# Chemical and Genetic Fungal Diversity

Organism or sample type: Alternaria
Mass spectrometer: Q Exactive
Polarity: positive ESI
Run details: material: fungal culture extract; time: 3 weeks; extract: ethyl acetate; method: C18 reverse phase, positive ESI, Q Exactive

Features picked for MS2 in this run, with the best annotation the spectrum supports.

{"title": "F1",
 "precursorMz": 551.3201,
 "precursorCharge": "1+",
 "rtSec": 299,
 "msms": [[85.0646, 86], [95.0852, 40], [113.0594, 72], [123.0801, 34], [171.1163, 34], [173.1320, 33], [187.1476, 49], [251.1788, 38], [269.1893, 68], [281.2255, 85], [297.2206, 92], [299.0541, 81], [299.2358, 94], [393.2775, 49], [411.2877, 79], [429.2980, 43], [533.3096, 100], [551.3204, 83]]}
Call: Composition C30H47O9+; not identified further. Confidence 0.93.
Annotated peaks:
- 85.0646: C5H9O+
- 95.0852: C7H11+
- 113.0594: C6H9O2+
- 123.0801: C8H11O+
- 171.1163: C13H15+
- 173.1320: C13H17+
- 187.1476: C14H19+
- 251.1788: C19H23+
- 269.1893: C19H25O+
- 281.2255: C21H29+
- 297.2206: C21H29O+
- 299.0541: C16H11O6+
- 299.2358: C21H31O+
- 393.2775: C27H37O2+
- 411.2877: C27H39O3+
- 429.2980: C27H41O4+
- 533.3096: C30H45O8+
- 551.3204: C30H47O9+ precursor

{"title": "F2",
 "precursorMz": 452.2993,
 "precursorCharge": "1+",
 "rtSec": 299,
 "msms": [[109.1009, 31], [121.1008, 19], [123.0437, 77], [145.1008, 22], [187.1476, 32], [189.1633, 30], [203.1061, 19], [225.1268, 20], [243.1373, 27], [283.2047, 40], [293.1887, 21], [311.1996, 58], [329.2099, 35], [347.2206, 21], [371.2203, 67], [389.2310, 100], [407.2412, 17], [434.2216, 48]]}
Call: C25H42NO6+; most likely C25H38O6 as [M+NH4]+. No structure assigned. Class: Prenol lipids. Confidence 0.97.
Annotated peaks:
- 109.1009: C8H13+
- 121.1008: C9H13+
- 123.0437: C7H7O2+
- 145.1008: C11H13+
- 187.1476: C14H19+
- 189.1633: C14H21+
- 203.1061: C13H15O2+
- 225.1268: C16H17O+
- 243.1373: C16H19O2+
- 347.2206: C21H31O4+
- 371.2203: C23H31O4+
- 389.2310: C23H33O5+
- 407.2412: C23H35O6+

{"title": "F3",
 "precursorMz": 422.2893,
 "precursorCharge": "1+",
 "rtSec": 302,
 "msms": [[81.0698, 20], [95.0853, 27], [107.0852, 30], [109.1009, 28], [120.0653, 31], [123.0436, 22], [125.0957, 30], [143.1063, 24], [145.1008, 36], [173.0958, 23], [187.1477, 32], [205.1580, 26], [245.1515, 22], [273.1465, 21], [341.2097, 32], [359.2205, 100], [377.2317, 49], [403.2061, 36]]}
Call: Composition C24H40NO5+; not identified further. Confidence 0.96.
Annotated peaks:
- 81.0698: C6H9+
- 95.0853: C7H11+
- 107.0852: C8H11+
- 109.1009: C8H13+
- 123.0436: C7H7O2+
- 125.0957: C8H13O+
- 143.1063: C8H15O2+
- 145.1008: C11H13+
- 173.0958: C12H13O+
- 187.1477: C14H19+
- 205.1580: C14H21O+
- 341.2097: C22H29O3+
- 359.2205: C22H31O4+
- 377.2317: C22H33O5+

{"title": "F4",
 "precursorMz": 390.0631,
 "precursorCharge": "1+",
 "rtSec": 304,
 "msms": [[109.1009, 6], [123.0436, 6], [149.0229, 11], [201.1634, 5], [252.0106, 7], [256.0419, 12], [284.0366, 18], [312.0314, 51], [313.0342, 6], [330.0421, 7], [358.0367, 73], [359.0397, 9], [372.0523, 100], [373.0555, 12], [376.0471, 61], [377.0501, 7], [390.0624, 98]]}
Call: C18H16NO7S+; most likely C18H15NO7S as [M+H]+. No structure assigned. Confidence 0.81.
Annotated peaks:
- 123.0436: C7H7O2+
- 149.0229: C8H5O3+
- 256.0419: C14H10NO2S+
- 284.0366: C15H10NO3S+
- 312.0314: C16H10NO4S+
- 330.0421: C16H12NO5S+
- 358.0367: C17H12NO6S+
- 372.0523: C18H14NO6S+
- 376.0471: C17H14NO7S+
- 390.0624: C18H16NO7S+ precursor

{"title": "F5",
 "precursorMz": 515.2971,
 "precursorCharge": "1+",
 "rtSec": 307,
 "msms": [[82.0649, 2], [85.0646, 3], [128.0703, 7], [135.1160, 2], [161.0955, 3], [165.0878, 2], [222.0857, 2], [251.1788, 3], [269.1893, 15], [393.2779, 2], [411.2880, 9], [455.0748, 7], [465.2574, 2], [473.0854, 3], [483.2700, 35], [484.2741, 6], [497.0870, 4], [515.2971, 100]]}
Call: C28H44NaO7+; most likely C28H44O7 as [M+Na]+. No structure assigned. Confidence 0.93.
Annotated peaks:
- 85.0646: C5H9O+
- 135.1160: C10H15+
- 161.0955: C11H13O+
- 165.0878: C8H14NaO2+
- 251.1788: C19H23+
- 269.1893: C19H25O+
- 393.2779: C27H37O2+
- 411.2880: C27H39O3+
- 483.2700: C27H40NaO6+
- 515.2971: C28H44NaO7+ precursor

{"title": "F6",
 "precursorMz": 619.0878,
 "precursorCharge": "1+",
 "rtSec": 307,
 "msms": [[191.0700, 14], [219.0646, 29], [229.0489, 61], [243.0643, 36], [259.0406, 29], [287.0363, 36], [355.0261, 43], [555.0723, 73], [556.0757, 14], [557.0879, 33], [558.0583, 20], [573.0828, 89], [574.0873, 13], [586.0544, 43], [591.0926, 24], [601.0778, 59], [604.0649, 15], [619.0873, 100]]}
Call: C20H25F2N2O16S+ fits the precursor and fragments; [M+H]+ of C20H24F2N2O16S. Structure not assigned.
Annotated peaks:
- 555.0723: C19H21F2N2O13S+
- 557.0879: C19H23F2N2O13S+
- 558.0583: C18H20F2N2O14S+•
- 573.0828: C19H23F2N2O14S+
- 586.0544: C19H20F2N2O15S+•
- 591.0926: C19H25F2N2O15S+
- 601.0778: C20H23F2N2O15S+
- 604.0649: C19H22F2N2O16S+•
- 619.0873: C20H25F2N2O16S+ precursor

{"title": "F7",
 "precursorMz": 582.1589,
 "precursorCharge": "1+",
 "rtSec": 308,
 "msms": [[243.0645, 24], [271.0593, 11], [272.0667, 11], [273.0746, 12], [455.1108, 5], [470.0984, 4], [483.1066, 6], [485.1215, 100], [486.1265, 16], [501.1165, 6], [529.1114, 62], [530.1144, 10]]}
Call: C29H28NO12+; most likely C29H24O12 as [M+NH4]+. No structure assigned. Confidence 0.98.
Annotated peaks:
- 243.0645: C14H11O4+
- 271.0593: C15H11O5+
- 272.0667: C15H12O5+•
- 273.0746: C15H13O5+
- 455.1108: C27H19O7+
- 483.1066: C28H19O8+
- 485.1215: C28H21O8+
- 501.1165: C28H21O9+
- 529.1114: C29H21O10+

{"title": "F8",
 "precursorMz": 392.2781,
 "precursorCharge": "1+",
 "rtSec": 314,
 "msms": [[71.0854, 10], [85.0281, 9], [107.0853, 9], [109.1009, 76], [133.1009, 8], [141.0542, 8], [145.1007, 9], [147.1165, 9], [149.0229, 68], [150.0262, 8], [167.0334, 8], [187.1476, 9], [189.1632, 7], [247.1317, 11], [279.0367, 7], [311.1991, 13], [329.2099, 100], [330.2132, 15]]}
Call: C23H38NO4+; most likely C23H34O4 as [M+NH4]+. No structure assigned. Confidence 0.98.
Annotated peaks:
- 71.0854: C5H11+
- 85.0281: C4H5O2+
- 107.0853: C8H11+
- 109.1009: C8H13+
- 133.1009: C10H13+
- 141.0542: C7H9O3+
- 145.1007: C11H13+
- 147.1165: C11H15+
- 149.0229: C8H5O3+
- 167.0334: C8H7O4+
- 187.1476: C14H19+
- 189.1632: C14H21+
- 247.1317: C15H19O3+
- 311.1991: C21H27O2+
- 329.2099: C21H29O3+

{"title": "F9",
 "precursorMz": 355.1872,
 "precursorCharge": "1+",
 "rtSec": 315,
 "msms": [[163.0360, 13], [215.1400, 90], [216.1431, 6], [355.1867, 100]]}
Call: C20H28NaO4+; most likely C20H28O4 as [M+Na]+. No structure assigned. Confidence 0.99.
Annotated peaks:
- 163.0360: C7H8NaO3+
- 215.1400: C13H20NaO+
- 355.1867: C20H28NaO4+ precursor

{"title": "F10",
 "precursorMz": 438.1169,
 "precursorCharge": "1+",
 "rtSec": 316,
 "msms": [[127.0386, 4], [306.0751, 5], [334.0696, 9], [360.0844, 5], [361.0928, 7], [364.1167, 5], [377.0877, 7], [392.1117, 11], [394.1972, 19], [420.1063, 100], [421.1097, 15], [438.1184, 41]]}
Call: Composition C23H20NO8+; not identified further. Confidence 0.99.
Annotated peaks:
- 127.0386: C6H7O3+
- 306.0751: C18H12NO4+
- 334.0696: C19H12NO5+
- 364.1167: C21H18NO5+
- 392.1117: C22H18NO6+
- 420.1063: C23H18NO7+
- 438.1184: C23H20NO8+ precursor

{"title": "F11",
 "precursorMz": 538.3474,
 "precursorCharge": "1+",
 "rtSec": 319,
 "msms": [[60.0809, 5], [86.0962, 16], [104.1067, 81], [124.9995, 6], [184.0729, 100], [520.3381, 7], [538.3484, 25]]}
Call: Lipid LPC 18:1;O (C26H52NO8P, [M+H]+); chains and positions are not fixed. Confidence 0.91.
Annotated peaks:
- 60.0809: C3H10N+
- 86.0962: C5H12N+
- 104.1067: C5H14NO+
- 124.9995: C2H6O4P+
- 184.0729: C5H15NO4P+
- 520.3381: C26H51NO7P+
- 538.3484: C26H53NO8P+ precursor

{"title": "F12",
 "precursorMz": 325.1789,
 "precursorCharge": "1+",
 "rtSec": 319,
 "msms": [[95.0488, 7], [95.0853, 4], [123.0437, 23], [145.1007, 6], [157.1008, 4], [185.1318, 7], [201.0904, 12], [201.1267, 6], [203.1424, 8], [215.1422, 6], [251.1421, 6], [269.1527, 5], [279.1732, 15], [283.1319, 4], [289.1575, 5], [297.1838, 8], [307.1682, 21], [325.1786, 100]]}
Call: Composition C21H25O3+; not identified further. Confidence 0.95.
Annotated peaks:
- 95.0488: C6H7O+
- 95.0853: C7H11+
- 123.0437: C7H7O2+
- 145.1007: C11H13+
- 157.1008: C12H13+
- 185.1318: C14H17+
- 201.0904: C13H13O2+
- 201.1267: C14H17O+
- 203.1424: C14H19O+
- 215.1422: C15H19O+
- 251.1421: C18H19O+
- 269.1527: C18H21O2+
- 279.1732: C20H23O+
- 283.1319: C18H19O3+
- 289.1575: C21H21O+
- 297.1838: C20H25O2+
- 307.1682: C21H23O2+
- 325.1786: C21H25O3+ precursor

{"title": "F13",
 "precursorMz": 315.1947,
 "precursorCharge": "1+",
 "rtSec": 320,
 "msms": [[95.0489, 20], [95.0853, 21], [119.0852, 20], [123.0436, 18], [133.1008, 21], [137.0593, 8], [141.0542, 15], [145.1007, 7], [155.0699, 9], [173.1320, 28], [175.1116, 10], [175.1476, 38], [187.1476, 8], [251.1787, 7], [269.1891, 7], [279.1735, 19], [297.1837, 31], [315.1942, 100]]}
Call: Composition C20H27O3+; not identified further. Confidence 1.00.
Annotated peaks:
- 95.0489: C6H7O+
- 95.0853: C7H11+
- 119.0852: C9H11+
- 123.0436: C7H7O2+
- 133.1008: C10H13+
- 137.0593: C8H9O2+
- 141.0542: C7H9O3+
- 145.1007: C11H13+
- 155.0699: C8H11O3+
- 173.1320: C13H17+
- 175.1116: C12H15O+
- 175.1476: C13H19+
- 187.1476: C14H19+
- 251.1787: C19H23+
- 269.1891: C19H25O+
- 279.1735: C20H23O+
- 297.1837: C20H25O2+
- 315.1942: C20H27O3+ precursor

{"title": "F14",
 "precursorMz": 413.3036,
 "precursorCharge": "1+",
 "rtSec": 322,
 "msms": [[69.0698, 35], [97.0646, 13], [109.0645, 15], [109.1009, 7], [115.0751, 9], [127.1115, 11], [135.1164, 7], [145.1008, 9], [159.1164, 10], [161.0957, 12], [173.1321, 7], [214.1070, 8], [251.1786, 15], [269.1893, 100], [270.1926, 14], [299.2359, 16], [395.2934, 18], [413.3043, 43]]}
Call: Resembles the [M+H-H2O]+ spectrum of Tigogenin (CC1CCC2(OC1)OC1CC3C4CCC5CC(O)CCC5(C)C4CCC3(C)C1C2C, m/z 399.3258); the precursor differs by +O -H2. That gives C27H41O3+. The scaffold is a hypothesis.
Annotated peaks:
- 69.0698: C5H9+
- 97.0646: C6H9O+
- 109.0645: C7H9O+
- 109.1009: C8H13+
- 115.0751: C6H11O2+
- 127.1115: C8H15O+
- 135.1164: C10H15+
- 145.1008: C11H13+
- 159.1164: C12H15+
- 161.0957: C11H13O+
- 173.1321: C13H17+
- 269.1893: C19H25O+
- 299.2359: C21H31O+
- 395.2934: C27H39O2+
- 413.3043: C27H41O3+ precursor

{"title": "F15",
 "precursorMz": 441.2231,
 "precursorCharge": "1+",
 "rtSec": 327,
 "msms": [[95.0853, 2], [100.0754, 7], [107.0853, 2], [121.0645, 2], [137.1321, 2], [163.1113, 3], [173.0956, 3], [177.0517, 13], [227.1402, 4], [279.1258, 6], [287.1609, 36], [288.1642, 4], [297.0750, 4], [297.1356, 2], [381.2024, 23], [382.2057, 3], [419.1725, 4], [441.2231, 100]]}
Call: C24H34NaO6+; most likely C24H34O6 as [M+Na]+. No structure assigned. Confidence 0.99.
Annotated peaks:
- 95.0853: C7H11+
- 107.0853: C8H11+
- 121.0645: C8H9O+
- 137.1321: C10H17+
- 163.1113: C11H15O+
- 173.0956: C12H13O+
- 177.0517: C8H10NaO3+
- 227.1402: C14H20NaO+
- 287.1609: C16H24NaO3+
- 381.2024: C22H30NaO4+
- 441.2231: C24H34NaO6+ precursor

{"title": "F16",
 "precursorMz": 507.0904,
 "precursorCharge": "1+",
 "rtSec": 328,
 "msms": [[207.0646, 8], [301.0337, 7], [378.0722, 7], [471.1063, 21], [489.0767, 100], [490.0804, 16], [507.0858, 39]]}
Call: Precursor ion composition C20H15ClF3N8O3+; no structure assigned.
Annotated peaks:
- 489.0767: C20H13ClF3N8O2+
- 507.0858: C20H15ClF3N8O3+ precursor

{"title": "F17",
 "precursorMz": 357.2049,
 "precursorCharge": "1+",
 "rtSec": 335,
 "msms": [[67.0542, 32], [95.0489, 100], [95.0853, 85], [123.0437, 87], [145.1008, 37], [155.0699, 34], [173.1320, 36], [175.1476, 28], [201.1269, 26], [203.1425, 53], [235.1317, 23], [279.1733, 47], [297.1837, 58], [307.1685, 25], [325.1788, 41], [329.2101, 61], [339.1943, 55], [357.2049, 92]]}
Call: Composition C22H29O4+; not identified further. Confidence 1.00.
Annotated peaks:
- 67.0542: C5H7+
- 95.0489: C6H7O+
- 95.0853: C7H11+
- 123.0437: C7H7O2+
- 145.1008: C11H13+
- 155.0699: C8H11O3+
- 173.1320: C13H17+
- 175.1476: C13H19+
- 201.1269: C14H17O+
- 203.1425: C14H19O+
- 235.1317: C14H19O3+
- 279.1733: C20H23O+
- 297.1837: C20H25O2+
- 307.1685: C21H23O2+
- 325.1788: C21H25O3+
- 329.2101: C21H29O3+
- 339.1943: C22H27O3+
- 357.2049: C22H29O4+ precursor

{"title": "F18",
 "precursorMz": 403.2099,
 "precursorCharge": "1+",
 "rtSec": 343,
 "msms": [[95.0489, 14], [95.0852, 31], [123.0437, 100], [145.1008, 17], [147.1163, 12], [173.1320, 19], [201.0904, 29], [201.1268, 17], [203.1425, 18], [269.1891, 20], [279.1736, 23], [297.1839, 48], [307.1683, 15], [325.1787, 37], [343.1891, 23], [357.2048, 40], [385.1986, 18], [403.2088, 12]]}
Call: Composition C23H31O6+; not identified further. Confidence 1.00.
Annotated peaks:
- 95.0489: C6H7O+
- 95.0852: C7H11+
- 123.0437: C7H7O2+
- 145.1008: C11H13+
- 147.1163: C11H15+
- 173.1320: C13H17+
- 201.0904: C13H13O2+
- 201.1268: C14H17O+
- 203.1425: C14H19O+
- 269.1891: C19H25O+
- 279.1736: C20H23O+
- 297.1839: C20H25O2+
- 307.1683: C21H23O2+
- 325.1787: C21H25O3+
- 343.1891: C21H27O4+
- 357.2048: C22H29O4+
- 385.1986: C23H29O5+
- 403.2088: C23H31O6+ precursor

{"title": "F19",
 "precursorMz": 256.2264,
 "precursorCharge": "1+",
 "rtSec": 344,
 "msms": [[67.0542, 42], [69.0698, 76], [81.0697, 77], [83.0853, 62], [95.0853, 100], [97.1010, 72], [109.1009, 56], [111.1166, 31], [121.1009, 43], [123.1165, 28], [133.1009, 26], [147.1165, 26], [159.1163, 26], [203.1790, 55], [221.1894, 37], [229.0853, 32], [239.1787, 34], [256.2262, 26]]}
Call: Composition C15H30NO2+; not identified further. Confidence 1.00.
Annotated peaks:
- 67.0542: C5H7+
- 69.0698: C5H9+
- 81.0697: C6H9+
- 83.0853: C6H11+
- 95.0853: C7H11+
- 97.1010: C7H13+
- 109.1009: C8H13+
- 111.1166: C8H15+
- 121.1009: C9H13+
- 123.1165: C9H15+
- 133.1009: C10H13+
- 203.1790: C15H23+
- 221.1894: C15H25O+
- 256.2262: C15H30NO2+ precursor

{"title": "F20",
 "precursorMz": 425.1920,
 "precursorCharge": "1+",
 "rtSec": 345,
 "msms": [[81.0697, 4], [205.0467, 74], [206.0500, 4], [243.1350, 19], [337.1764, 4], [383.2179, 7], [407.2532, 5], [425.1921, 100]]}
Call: C23H30NaO6+; most likely C23H30O6 as [M+Na]+. No structure assigned. Confidence 0.98.
Annotated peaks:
- 81.0697: C6H9+
- 205.0467: C9H10NaO4+
- 243.1350: C14H20NaO2+
- 337.1764: C20H26NaO3+
- 425.1921: C23H30NaO6+ precursor

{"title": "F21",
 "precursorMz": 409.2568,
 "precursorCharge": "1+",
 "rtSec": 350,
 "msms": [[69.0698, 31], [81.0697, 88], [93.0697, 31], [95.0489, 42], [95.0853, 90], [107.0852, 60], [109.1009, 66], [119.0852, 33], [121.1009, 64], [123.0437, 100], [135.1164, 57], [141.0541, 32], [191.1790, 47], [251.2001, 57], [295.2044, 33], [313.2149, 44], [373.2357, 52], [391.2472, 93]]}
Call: Composition C23H37O6+; not identified further. Confidence 0.94.
Annotated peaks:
- 69.0698: C5H9+
- 81.0697: C6H9+
- 93.0697: C7H9+
- 95.0489: C6H7O+
- 95.0853: C7H11+
- 107.0852: C8H11+
- 109.1009: C8H13+
- 119.0852: C9H11+
- 121.1009: C9H13+
- 123.0437: C7H7O2+
- 135.1164: C10H15+
- 141.0541: C7H9O3+
- 191.1790: C14H23+
- 251.2001: C16H27O2+
- 295.2044: C21H27O+
- 313.2149: C21H29O2+
- 373.2357: C23H33O4+
- 391.2472: C23H35O5+

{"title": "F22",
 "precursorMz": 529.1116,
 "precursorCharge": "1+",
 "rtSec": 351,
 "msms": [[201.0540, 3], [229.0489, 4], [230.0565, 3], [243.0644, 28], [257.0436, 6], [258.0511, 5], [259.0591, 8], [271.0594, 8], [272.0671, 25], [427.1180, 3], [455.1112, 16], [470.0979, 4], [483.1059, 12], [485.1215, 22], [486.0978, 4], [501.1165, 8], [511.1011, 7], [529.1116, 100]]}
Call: Composition C29H21O10+; not identified further. Confidence 1.00.
Annotated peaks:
- 201.0540: C12H9O3+
- 229.0489: C13H9O4+
- 230.0565: C13H10O4+•
- 243.0644: C14H11O4+
- 257.0436: C14H9O5+
- 258.0511: C14H10O5+•
- 259.0591: C14H11O5+
- 271.0594: C15H11O5+
- 272.0671: C15H12O5+•
- 455.1112: C27H19O7+
- 470.0979: C27H18O8+•
- 483.1059: C28H19O8+
- 485.1215: C28H21O8+
- 501.1165: C28H21O9+
- 511.1011: C29H19O9+
- 529.1116: C29H21O10+ precursor

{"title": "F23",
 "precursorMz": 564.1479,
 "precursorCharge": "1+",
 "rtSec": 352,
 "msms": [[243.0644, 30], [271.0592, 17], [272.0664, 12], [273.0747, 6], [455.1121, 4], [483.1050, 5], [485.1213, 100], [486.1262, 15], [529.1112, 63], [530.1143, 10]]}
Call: C29H26NO11+; most likely C29H22O11 as [M+NH4]+. No structure assigned. Confidence 0.97.
Annotated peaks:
- 243.0644: C14H11O4+
- 271.0592: C15H11O5+
- 272.0664: C15H12O5+•
- 273.0747: C15H13O5+
- 455.1121: C27H19O7+
- 483.1050: C28H19O8+
- 485.1213: C28H21O8+
- 529.1112: C29H21O10+

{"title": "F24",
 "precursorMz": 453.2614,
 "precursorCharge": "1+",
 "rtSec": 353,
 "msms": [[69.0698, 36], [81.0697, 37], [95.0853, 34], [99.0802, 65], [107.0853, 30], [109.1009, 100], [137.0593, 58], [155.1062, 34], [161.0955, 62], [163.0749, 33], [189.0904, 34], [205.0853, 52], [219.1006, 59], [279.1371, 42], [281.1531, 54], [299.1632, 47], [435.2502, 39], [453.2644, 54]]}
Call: Composition C28H37O5+; not identified further. Confidence 0.98.
Annotated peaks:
- 69.0698: C5H9+
- 81.0697: C6H9+
- 95.0853: C7H11+
- 99.0802: C6H11O+
- 107.0853: C8H11+
- 109.1009: C8H13+
- 137.0593: C8H9O2+
- 155.1062: C9H15O2+
- 161.0955: C11H13O+
- 163.0749: C10H11O2+
- 189.0904: C12H13O2+
- 205.0853: C12H13O3+
- 219.1006: C13H15O3+
- 279.1371: C19H19O2+
- 281.1531: C19H21O2+
- 299.1632: C19H23O3+
- 453.2644: C28H37O5+ precursor

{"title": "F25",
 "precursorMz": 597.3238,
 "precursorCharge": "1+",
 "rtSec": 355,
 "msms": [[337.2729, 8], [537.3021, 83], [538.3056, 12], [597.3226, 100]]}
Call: C29H50NaO11+; most likely C29H50O11 as [M+Na]+. No structure assigned. Confidence 0.99.
Annotated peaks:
- 337.2729: C21H37O3+
- 537.3021: C27H46NaO9+
- 597.3226: C29H50NaO11+ precursor

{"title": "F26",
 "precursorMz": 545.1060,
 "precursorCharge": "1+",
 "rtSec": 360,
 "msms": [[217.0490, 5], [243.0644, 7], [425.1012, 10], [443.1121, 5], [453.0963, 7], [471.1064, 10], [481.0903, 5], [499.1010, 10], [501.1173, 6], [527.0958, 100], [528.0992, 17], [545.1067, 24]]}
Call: Composition C29H21O11+; not identified further. Confidence 1.00.
Annotated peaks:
- 217.0490: C12H9O4+
- 243.0644: C14H11O4+
- 425.1012: C26H17O6+
- 443.1121: C26H19O7+
- 453.0963: C27H17O7+
- 471.1064: C27H19O8+
- 481.0903: C28H17O8+
- 499.1010: C28H19O9+
- 501.1173: C28H21O9+
- 527.0958: C29H19O10+
- 545.1067: C29H21O11+ precursor

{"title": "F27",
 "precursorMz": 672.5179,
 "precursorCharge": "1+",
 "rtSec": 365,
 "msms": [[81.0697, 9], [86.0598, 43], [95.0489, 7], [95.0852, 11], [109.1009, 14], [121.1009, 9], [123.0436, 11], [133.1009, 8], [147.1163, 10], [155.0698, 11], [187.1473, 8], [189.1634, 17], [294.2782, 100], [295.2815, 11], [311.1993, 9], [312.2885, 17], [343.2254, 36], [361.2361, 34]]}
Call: The ion is best explained as C41H70NO6+.
Annotated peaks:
- 81.0697: C6H9+
- 95.0489: C6H7O+
- 95.0852: C7H11+
- 109.1009: C8H13+
- 121.1009: C9H13+
- 123.0436: C7H7O2+
- 133.1009: C10H13+
- 147.1163: C11H15+
- 155.0698: C8H11O3+
- 187.1473: C14H19+
- 189.1634: C14H21+
- 294.2782: C19H36NO+
- 311.1993: C21H27O2+
- 312.2885: C19H38NO2+
- 343.2254: C22H31O3+
- 361.2361: C22H33O4+

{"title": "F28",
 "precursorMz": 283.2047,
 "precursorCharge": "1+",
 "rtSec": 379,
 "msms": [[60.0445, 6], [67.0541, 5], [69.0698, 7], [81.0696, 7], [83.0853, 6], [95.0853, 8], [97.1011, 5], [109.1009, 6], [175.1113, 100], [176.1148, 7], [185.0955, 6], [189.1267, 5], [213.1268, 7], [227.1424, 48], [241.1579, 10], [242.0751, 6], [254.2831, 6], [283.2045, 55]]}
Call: Composition C20H27O+; not identified further. Confidence 1.00.
Annotated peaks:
- 67.0541: C5H7+
- 69.0698: C5H9+
- 81.0696: C6H9+
- 83.0853: C6H11+
- 95.0853: C7H11+
- 97.1011: C7H13+
- 109.1009: C8H13+
- 175.1113: C12H15O+
- 185.0955: C13H13O+
- 189.1267: C13H17O+
- 213.1268: C15H17O+
- 227.1424: C16H19O+
- 241.1579: C17H21O+
- 283.2045: C20H27O+ precursor

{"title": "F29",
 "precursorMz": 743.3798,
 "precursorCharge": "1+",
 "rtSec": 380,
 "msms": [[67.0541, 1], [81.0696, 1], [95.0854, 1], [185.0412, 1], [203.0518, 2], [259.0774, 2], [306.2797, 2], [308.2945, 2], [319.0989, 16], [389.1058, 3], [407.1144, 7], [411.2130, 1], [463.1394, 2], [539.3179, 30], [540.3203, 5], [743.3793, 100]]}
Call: C35H60NaO15+; most likely C35H60O15 as [M+Na]+. No structure assigned. Confidence 0.96.
Chance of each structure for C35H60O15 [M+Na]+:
- COC(=O)CCCCCCCC=CCCCCCCC(C)OC1OC(COC(C)=O)C(O)C(O)C1OC1OC(COC(C)=O)C(O)C(O)C1O (0.12)
- CCCCCC=CCC=CCCCCCCCC(=O)OCC(O)COC1OC(COC2OC(COC(C)=O)C(O)C(O)C2O)C(O)C(O)C1O (in silico) (0.06)
- none of these (0.82)
Annotated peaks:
- 67.0541: C5H7+
- 81.0696: C6H9+
- 95.0854: C7H11+
- 185.0412: C6H10NaO5+
- 203.0518: C6H12NaO6+
- 259.0774: C9H16NaO7+
- 319.0989: C11H20NaO9+
- 389.1058: C16H21O11+
- 407.1144: C14H24NaO12+
- 463.1394: C17H28NaO13+
- 539.3179: C27H48NaO9+
- 743.3793: C35H60NaO15+ precursor
